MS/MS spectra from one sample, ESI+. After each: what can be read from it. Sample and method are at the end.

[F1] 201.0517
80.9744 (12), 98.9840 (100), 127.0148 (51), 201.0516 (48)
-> Ion C5H14O6P+, likely [M+H]+ of C5H13O6P; structure open. Eluted at 0.4 min.
Assigned peaks: 80.9744 = H2O3P+; 98.9840 = H4O4P+; 127.0148 = C2H8O4P+ (loss of C3H6O2); 201.0516 = C5H14O6P+ precursor
Possible structures for C5H13O6P [M+H]+ (probability): 2,3-dihydroxypropyl ethyl hydrogen phosphate, CCOP(=O)(O)OCC(O)CO: 39%; 1,3-dihydroxypropan-2-yl ethyl hydrogen phosphate, CCOP(=O)(O)OC(CO)CO: 19%; none of these: 42%

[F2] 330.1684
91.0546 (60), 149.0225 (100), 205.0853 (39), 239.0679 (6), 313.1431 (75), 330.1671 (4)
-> Ion formula C19H24NO4+; adduct and structure open. Likely class: Benzene and substituted derivatives. Eluted at 1.1 min.
Assigned peaks: 91.0546 = C7H7+; 149.0225 = C8H5O3+; 205.0853 = C12H13O3+; 313.1431 = C19H21O4+ (loss of NH3); 330.1671 = C19H24NO4+ precursor

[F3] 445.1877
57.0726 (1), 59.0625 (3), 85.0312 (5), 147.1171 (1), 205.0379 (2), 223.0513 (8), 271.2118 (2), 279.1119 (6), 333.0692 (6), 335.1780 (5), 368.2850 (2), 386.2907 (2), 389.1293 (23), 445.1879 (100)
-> Unassigned. Eluted at 1.7 min.

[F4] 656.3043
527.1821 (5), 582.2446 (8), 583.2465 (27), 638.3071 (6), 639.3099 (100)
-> Level 4: C34H38FN9O4 | [M+H]+. Eluted at 2.8 min.
Assigned peaks: 527.1821 = C28H24FN6O4+; 583.2465 = C32H32FN6O4+ (loss of C2H7N3); 639.3099 = C34H38FN9O3+•

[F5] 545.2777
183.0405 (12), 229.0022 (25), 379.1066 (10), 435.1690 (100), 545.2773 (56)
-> Formula C27H46O7P2 ([M+H]+), rings plus double bonds: 6. No structure assigned. Eluted at 3.1 min.
Assigned peaks: 229.0022 = C5H11O6P2+; 379.1066 = C15H25O7P2+; 435.1690 = C19H33O7P2+; 545.2773 = C27H47O7P2+ precursor

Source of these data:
Species: Mus musculus
This injection: strain: C57BL/6; treatment: high-fat diet plus streptozotocin; time: 16 weeks of age; material: sciatic nerve
Study: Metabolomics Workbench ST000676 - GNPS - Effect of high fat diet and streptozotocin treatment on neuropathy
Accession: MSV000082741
